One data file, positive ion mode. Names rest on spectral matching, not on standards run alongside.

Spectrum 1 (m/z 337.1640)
161.0957 100 C11H13O+
319.1533 83 C18H23O5+ (loss of H2O)
179.1063 77 C11H15O2+
301.1429 64 C18H21O4+ (loss of 2 H2O)
177.1271 59 C12H17O+
119.0853 48 C9H11+
255.1375 40 C17H19O2+ (loss of CH6O4)
133.1009 40 C10H13+
283.1323 40 C18H19O3+ (loss of 3 H2O)
87.0439 40 C4H7O2+
Call: Likely formula C18H24O6 ([M+H]+, ion C18H25O6+). It comes off at 3.9 min.
Candidates for C18H24O6 [M+H]+, with the chance of each: Dihydrotetrodecamycin, CC1OC(=O)C2=C1OC1C(O)C3(O)CCCCC3C(C)(C2=O)C1C, p=0.05 | CC(CCC(=O)O)C1=CCC2(C)OC3=C(CC12)C(=O)C(O)CC3O (in silico), p=0.03 | not listed, p=0.92

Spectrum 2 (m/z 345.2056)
345.2064 100 C21H29O4+ (precursor)
327.1953 75 C21H27O3+ (loss of H2O)
187.1479 74 C14H19+
145.1010 66 C11H13+
109.1010 36 C8H13+
102.0912 35
123.0438 34 C7H7O2+
309.1833 28
95.0490 27 C6H7O+
107.0854 25 C8H11+
Call: The ion is C21H29O4+. It comes off at 3.7 min.

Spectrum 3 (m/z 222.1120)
222.1120 100 C12H16NO3+ (precursor)
194.1173 77 C11H16NO2+ (loss of CO)
138.0547 74
149.0231 61 C8H5O3+ (loss of C4H11N)
205.0855 51 C12H13O3+ (loss of NH3)
149.0595 36 C9H9O2+ (loss of C3H7NO)
110.0599 36
82.0650 35
178.1221 33 C11H16NO+ (loss of CO2)
148.1115 27
Call: The ion is C12H16NO3+. It comes off at 3.8 min.

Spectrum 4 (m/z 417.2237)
417.2248 100 C22H34NaO6+ (precursor)
263.1613 29 C14H24NaO3+
247.1664 7 C14H24NaO2+
264.1647 3
245.1508 2 C14H22NaO2+
399.2187 2
177.0518 1 C8H10NaO3+
193.0471 1
248.1702 1
322.1129 1
Call: Likely formula C22H34O6 ([M+Na]+, ion C22H34NaO6+). It comes off at 3.9 min.
Candidates for C22H34O6 [M+Na]+, with the chance of each: Guignardone W, COC1CC(O)C2=C(CC3C(C(C)=CCC(O)C(C)(C)O)CCC3(C)O2)C1=O, p=0.15 | not listed, p=0.85

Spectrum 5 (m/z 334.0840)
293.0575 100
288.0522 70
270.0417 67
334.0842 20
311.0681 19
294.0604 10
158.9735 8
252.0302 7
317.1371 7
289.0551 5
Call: No annotation. It comes off at 3.9 min.

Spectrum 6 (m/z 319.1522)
319.1523 100 C18H23O5+ (precursor)
301.1426 30 C18H21O4+ (loss of H2O)
153.0180 16 C7H5O4+
207.0649 15 C11H11O4+
179.1063 14 C11H15O2+
161.0958 13 C11H13O+
155.0336 12 C7H7O4+
95.0490 11 C6H7O+
107.0854 10 C8H11+
255.1374 9 C17H19O2+ (loss of CH2O2 + H2O)
Call: Likely formula C18H22O5 ([M+H]+, ion C18H23O5+). It comes off at 3.6 min.

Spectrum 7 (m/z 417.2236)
417.2242 100 C22H34NaO6+ (precursor)
263.1612 22 C14H24NaO3+
245.1507 14 C14H22NaO2+
399.2135 11 C22H32NaO5+ (loss of H2O)
339.1920 3 C20H28NaO3+ (loss of C2H6O3)
177.0518 2 C8H10NaO3+
264.1647 2
400.2167 2
357.2025 2 C20H30NaO4+ (loss of C2H4O2)
246.1541 1
Call: Likely formula C22H34O6 ([M+Na]+, ion C22H34NaO6+). It comes off at 3.6 min.

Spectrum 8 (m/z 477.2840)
477.2850 100 C27H41O7+ (precursor)
459.2733 91 C27H39O6+ (loss of H2O)
311.1999 82 C21H27O2+
423.2520 75 C27H35O4+ (loss of 3 H2O)
85.0646 74 C5H9O+
113.0595 70 C6H9O2+
441.2622 68 C27H37O5+ (loss of 2 H2O)
293.1894 66
405.2415 44 C27H33O3+ (loss of H8O4)
329.2111 44 C21H29O3+
Call: The ion is C27H41O7+. It comes off at 3.8 min.

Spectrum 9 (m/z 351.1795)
301.1427 100 C18H21O4+ (loss of CH6O2)
179.1063 76 C11H15O2+
333.1685 70 C19H25O5+ (loss of H2O)
161.0957 62 C11H13O+
283.1323 60 C18H19O3+ (loss of CH8O3)
123.0437 59 C7H7O2+
255.1374 56 C17H19O2+ (loss of C2H8O4)
333.0749 47
351.1785 29 C19H27O6+ (precursor)
265.1219 29 C18H17O2+ (loss of CH10O4)
Call: Likely formula C19H26O6 ([M+H]+, ion C19H27O6+). It comes off at 3.8 min.
Candidates for C19H26O6 [M+H]+, with the chance of each: COC(=O)C(C)=CCCC(C)=CCC1(CC(=O)O)CC(=O)CCC1=O, p=0.07 | C=C(CCC(=O)O)C1CCC2(C)OC3=C(CC12)C(=O)C(OC)CC3O (in silico), p=0.03 | not listed, p=0.90

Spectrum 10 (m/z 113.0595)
113.0594 100 C6H9O2+ (precursor)
69.0334 65 C4H5O+ (loss of C2H4O)
96.0806 8
70.0287 5
79.0541 5
68.0495 4
69.0698 4 C5H9+ (loss of CO2)
67.0542 3 C5H7+ (loss of CH2O2)
96.0077 3
95.0489 2
Call: The ion is C6H9O2+. It comes off at 3.9 min.
Candidates for C6H10O3 [M+H-H2O]+, with the chance of each: (Hydroxyethyl)methacrylate, C=C(C)C(=O)OCCO, p=0.39 | not listed, p=0.61

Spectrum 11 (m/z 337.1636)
161.0957 100 C11H13O+
179.1062 93 C11H15O2+
301.1426 75 C18H21O4+ (loss of 2 H2O)
283.1322 64 C18H19O3+ (loss of 3 H2O)
319.1533 53 C18H23O5+ (loss of H2O)
119.0853 51 C9H11+
255.1373 49 C17H19O2+ (loss of CH6O4)
87.0439 42 C4H7O2+
241.1218 42 C16H17O2+ (loss of C2H8O4)
177.1269 41 C12H17O+
Call: Likely formula C18H24O6 ([M+H]+, ion C18H25O6+). It comes off at 3.6 min.

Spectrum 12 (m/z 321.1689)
163.1113 100 C11H15O+
321.1685 83 C18H25O5+ (precursor)
303.1582 76 C18H23O4+ (loss of H2O)
285.1478 72 C18H21O3+ (loss of 2 H2O)
181.1219 64 C11H17O2+
267.1374 53 C18H19O2+ (loss of 3 H2O)
123.0437 53 C7H7O2+
121.1009 41
257.1530 35 C17H21O2+ (loss of CH2O2 + H2O)
161.0957 31 C11H13O+
Call: The ion is C18H25O5+. It comes off at 3.8 min.

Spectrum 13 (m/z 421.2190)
421.2188 100 C21H34NaO7+ (precursor)
403.2084 15 C21H32NaO6+ (loss of H2O)
331.1874 3 C18H28NaO4+ (loss of C3H6O3)
375.2131 3 C20H32NaO5+ (loss of CH2O2)
404.2121 2
261.1821 2 C15H26NaO2+
385.1982 2
247.1666 1 C14H24NaO2+
197.0415 1 C7H10NaO5+
281.1714 1 C14H26NaO4+
Call: Likely formula C21H34O7 ([M+Na]+, ion C21H34NaO7+). It comes off at 3.5 min.

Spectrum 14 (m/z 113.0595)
113.0595 100 C6H9O2+ (precursor)
69.0335 68 C4H5O+ (loss of C2H4O)
96.0806 10
70.0286 7
79.0541 6
69.0698 5 C5H9+ (loss of CO2)
67.0543 4 C5H7+ (loss of CH2O2)
96.0079 4
68.0495 4
72.9371 3
Call: The ion is C6H9O2+. May be an in-source fragment. It comes off at 3.4 min.

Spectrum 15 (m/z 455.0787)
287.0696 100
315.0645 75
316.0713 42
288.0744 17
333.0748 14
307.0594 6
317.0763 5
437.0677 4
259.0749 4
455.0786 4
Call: Not annotated. It comes off at 3.7 min.

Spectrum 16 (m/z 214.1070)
172.0965 100 C8H14NO3+ (loss of C2H2O)
214.1069 23 C10H16NO4+ (precursor)
57.0701 12 C4H9+
121.0282 8 C7H5O2+ (loss of C3H11NO2)
85.0647 6 C5H9O+
86.0963 6 C5H12N+
196.0963 5 C10H14NO3+ (loss of H2O)
173.0999 4
140.0341 3
144.1016 3
Call: The ion is C10H16NO4+. It comes off at 3.6 min.

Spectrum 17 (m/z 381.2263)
345.2053 100 C21H29O4+ (loss of 2 H2O)
363.2165 80 C21H31O5+ (loss of H2O)
187.1478 60 C14H19+
145.1009 58 C11H13+
154.0495 55
327.1945 50 C21H27O3+ (loss of 3 H2O)
159.1164 37 C12H15+
109.1011 36 C8H13+
121.1010 34
210.1121 34
Call: The ion is C21H33O6+. It comes off at 3.8 min.

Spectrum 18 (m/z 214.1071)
172.0966 100 C8H14NO3+ (loss of C2H2O)
214.1071 22 C10H16NO4+ (precursor)
57.0701 11 C4H9+
86.0963 7 C5H12N+
85.0647 6 C5H9O+
173.0998 5
196.0965 5 C10H14NO3+ (loss of H2O)
192.0542 3
183.0489 3
144.1019 3
Call: The ion is C10H16NO4+. It comes off at 3.4 min.

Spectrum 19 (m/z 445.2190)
445.2192 100 C23H34NaO7+ (precursor)
287.1613 46 C16H24NaO3+
427.2081 45 C23H32NaO6+ (loss of H2O)
428.2112 8
367.1871 7 C21H28NaO4+ (loss of C2H6O3)
227.1403 6 C14H20NaO+
192.0777 5 C11H12O3+•
288.1645 5
305.1722 4 C16H26NaO4+
345.2055 4 C21H29O4+
Call: Best ion formula, uncertain: C23H34NaO7+. It comes off at 3.8 min.

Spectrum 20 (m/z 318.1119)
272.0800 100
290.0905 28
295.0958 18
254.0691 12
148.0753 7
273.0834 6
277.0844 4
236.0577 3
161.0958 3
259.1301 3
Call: No annotation. It comes off at 3.9 min.

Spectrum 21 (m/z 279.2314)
81.0698 100 C6H9+
95.0854 96 C7H11+
67.0542 65 C5H7+
279.2303 53 C18H31O2+ (precursor)
109.1010 52 C8H13+
149.0231 39
123.1167 30 C9H15+
220.0939 27
261.1681 26
86.0599 23
Call: The ion is C18H31O2+. It comes off at 3.4 min.

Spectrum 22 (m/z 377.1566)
377.1558 100 C18H26NaO7+ (precursor)
359.1453 33 C18H24NaO6+ (loss of H2O)
341.1739 15
341.1345 11
359.1849 8
145.1010 8 C11H13+
109.1010 7 C8H13+
219.1374 7 C14H19O2+
227.1062 7 C15H15O2+
187.1478 6 C14H19+
Call: Likely formula C18H26O7 ([M+Na]+, ion C18H26NaO7+). It comes off at 3.7 min.

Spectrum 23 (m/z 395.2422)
395.2438 100 C22H35O6+ (precursor)
123.0438 60 C7H7O2+
109.1010 45 C8H13+
359.2209 44 C22H31O4+ (loss of 2 H2O)
145.1009 42 C11H13+
95.0490 41 C6H7O+
187.1480 40 C14H19+
341.2101 37 C22H29O3+ (loss of 3 H2O)
327.1947 35 C21H27O3+ (loss of CH8O3)
377.2312 33 C22H33O5+ (loss of H2O)
Call: The ion is C22H35O6+. Likely class: Prenol lipids. It comes off at 3.8 min.

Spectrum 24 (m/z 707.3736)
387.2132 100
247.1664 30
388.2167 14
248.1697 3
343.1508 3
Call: Unknown. It comes off at 3.9 min.

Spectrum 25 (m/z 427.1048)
427.1072 100 C19H23O9S+ (precursor)
123.0439 73 C7H7O2+
169.0493 73 C8H9O4+
233.0441 67 C12H9O5+
259.0630 67 C11H15O5S+
213.0576 54 C10H13O3S+
123.0803 53 C8H11O+
167.0343 52 C8H7O4+
291.1222 51 C16H19O5+
273.1118 47 C16H17O4+
Call: Likely formula C19H22O9S ([M+H]+, ion C19H23O9S+). It comes off at 3.4 min.
Candidates for C19H22O9S [M+H]+, with the chance of each: Cyclosulfoxicurvularin, CC1CCCC2C(C(=O)c3c(O)cc(O)cc3CC(=O)O1)C(O)(C(=O)O)C[S+]2[O-], p=0.20 | not listed, p=0.80

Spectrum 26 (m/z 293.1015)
257.0803 100 C15H13O4+ (loss of 2 H2O)
275.0909 32 C15H15O5+ (loss of H2O)
229.0856 19 C14H13O3+ (loss of CH2O2 + H2O)
258.0838 8
201.0907 7 C13H13O2+ (loss of C2H4O4)
239.0698 6 C15H11O3+ (loss of 3 H2O)
213.0907 6 C14H13O2+ (loss of CH4O4)
275.1999 4
211.0751 4 C14H11O2+ (loss of CH6O4)
233.0802 3
Call: Tentative: Altenuene (C15H16O6, [M+H]+), COc1cc(O)c2c(c1)C1=CC(O)C(O)CC1(C)OC2=O, or a close isomer. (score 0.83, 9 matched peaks). It comes off at 3.8 min.

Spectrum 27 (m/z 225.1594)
189.1383 100 C12H17N2+ (loss of 2 H2O)
184.0965 48
207.1489 43 C12H19N2O+ (loss of H2O)
225.1595 14 C12H21N2O2+ (precursor)
139.0750 7 C8H11O2+ (loss of C4H10N2)
190.1417 7
161.1068 5 C10H13N2+ (loss of C2H8O2)
167.0700 5
160.0991 5
125.0594 5 C7H9O2+
Call: Likely formula C12H20N2O2 ([M+H]+, ion C12H21N2O2+). It comes off at 3.8 min.

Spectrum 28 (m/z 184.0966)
184.0965 100 C9H14NO3+ (precursor)
72.0807 82 C4H10N+
100.0755 40 C5H10NO+ (loss of C4H4O2)
139.0751 39 C8H11O2+ (loss of CH3NO)
125.0595 29 C7H9O2+ (loss of C2H5NO)
167.0699 22 C9H11O3+ (loss of NH3)
57.0701 16 C4H9+
121.1009 10
166.0858 10 C9H12NO2+ (loss of H2O)
81.0697 9 C6H9+
Call: The ion is C9H14NO3+. It comes off at 3.7 min.

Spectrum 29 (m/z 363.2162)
187.1478 100 C14H19+
345.2051 79 C21H29O4+ (loss of H2O)
145.1009 69 C11H13+
327.1947 62 C21H27O3+ (loss of 2 H2O)
159.1165 61 C12H15+
201.1634 60 C15H21+
109.1010 39 C8H13+
119.0854 36 C9H11+
363.2159 36 C21H31O5+ (precursor)
133.1010 33 C10H13+
Call: The ion is C21H31O5+. It comes off at 3.5 min.

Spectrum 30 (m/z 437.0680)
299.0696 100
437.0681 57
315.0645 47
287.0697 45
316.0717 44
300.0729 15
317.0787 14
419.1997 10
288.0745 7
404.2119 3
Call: Not annotated. It comes off at 3.7 min.

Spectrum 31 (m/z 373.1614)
373.1611 100 C19H26NaO6+ (precursor)
219.0988 23 C11H16NaO3+
193.0469 8 C8H10NaO4+
177.0519 7 C8H10NaO3+
203.1041 4 C11H16NaO2+
220.1023 2
355.1518 2 C19H24NaO5+ (loss of H2O)
201.0885 2 C11H14NaO2+
319.1539 1 C18H23O5+ (loss of CH3NaO)
313.1415 1
Call: Likely formula C19H26O6 ([M+Na]+, ion C19H26NaO6+). It comes off at 3.8 min.

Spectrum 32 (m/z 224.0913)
138.0547 100 C7H8NO2+ (loss of C4H6O2)
189.1383 99
184.0966 58
224.0918 45 C11H14NO4+ (precursor)
207.1490 42
164.0702 33 C9H10NO2+ (loss of C2H4O2)
87.0439 21 C4H7O2+
159.9688 14
136.0755 13 C8H10NO+ (loss of C3H4O3)
205.0856 9
Call: The ion is C11H14NO4+. It comes off at 3.8 min.

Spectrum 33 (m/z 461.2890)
425.2677 100 C27H37O4+ (loss of 2 H2O)
461.2881 65 C27H41O6+ (precursor)
443.2780 42 C27H39O5+ (loss of H2O)
407.2570 41 C27H35O3+ (loss of 3 H2O)
426.2714 20
329.2105 15 C21H29O3+
337.2147 11
311.1995 11 C21H27O2+
85.0647 11 C5H9O+
389.2472 10 C27H33O2+ (loss of H8O4)
Call: The ion is C27H41O6+. It comes off at 3.8 min.

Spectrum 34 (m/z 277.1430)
123.0802 100 C8H11O+
203.1062 93 C13H15O2+ (loss of C3H6O2)
235.1324 78 C14H19O3+ (loss of C2H2O)
277.1428 59 C16H21O4+ (precursor)
175.1114 40 C12H15O+
231.0647 31
259.0596 28
217.1217 27 C14H17O2+ (loss of C2H4O2)
185.0957 27 C13H13O+ (loss of C3H8O3)
123.0439 22 C7H7O2+
Call: The ion is C16H21O4+. It comes off at 3.8 min.

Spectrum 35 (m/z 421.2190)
421.2190 100 C21H34NaO7+ (precursor)
403.2088 20 C21H32NaO6+ (loss of H2O)
261.1822 4 C15H26NaO2+
404.2126 3
305.1718 2 C16H26NaO4+
385.1989 1
319.1872 1 C17H28NaO4+
247.1665 1 C14H24NaO2+
331.1879 1 C18H28NaO4+ (loss of C3H6O3)
197.0420 1
Call: The ion is C21H34NaO7+. It comes off at 3.7 min.

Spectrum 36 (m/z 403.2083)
403.2081 100 C21H32NaO6+ (precursor)
263.1613 33 C14H24NaO3+
264.1648 3
245.1507 2 C14H22NaO2+
385.1983 2 C21H30NaO5+ (loss of H2O)
163.0361 1
Call: Likely formula C21H32O6 ([M+Na]+, ion C21H32NaO6+). It comes off at 3.6 min.

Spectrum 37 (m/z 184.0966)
184.0965 100 C9H14NO3+ (precursor)
139.0751 36 C8H11O2+ (loss of CH3NO)
125.0595 27 C7H9O2+ (loss of C2H5NO)
167.0699 21 C9H11O3+ (loss of NH3)
72.0807 11 C4H10N+
166.0858 10 C9H12NO2+ (loss of H2O)
100.0755 7 C5H10NO+ (loss of C4H4O2)
157.0856 5 C8H13O3+ (loss of HCN)
121.1009 5
81.0697 5 C6H9+
Call: The ion is C9H14NO3+. It comes off at 3.8 min.

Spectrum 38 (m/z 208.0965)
108.0442 100 C6H6NO+
101.0595 64 C5H9O2+
180.1015 59 C10H14NO2+ (loss of CO)
120.0805 40 C8H10N+ (loss of C3H4O3)
208.0962 37 C11H14NO3+ (precursor)
84.9595 34
122.0598 33 C7H8NO+ (loss of C4H6O2)
55.0545 31 C4H7+
162.0909 22 C10H12NO+ (loss of CH2O2)
150.0910 21 C9H12NO+ (loss of C2H2O2)
Call: The ion is C11H14NO3+. It comes off at 3.7 min.

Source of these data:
Organism: Alternaria
Instrument: Q Exactive
Study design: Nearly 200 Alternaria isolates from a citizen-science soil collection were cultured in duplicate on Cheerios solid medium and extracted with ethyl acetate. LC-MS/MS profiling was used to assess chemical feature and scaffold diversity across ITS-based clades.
Material: fungal culture extract
Method: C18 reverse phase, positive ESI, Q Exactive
Time: 3 weeks
Extract: ethyl acetate
Study: Chemical and Genetic Fungal Diversity
Repository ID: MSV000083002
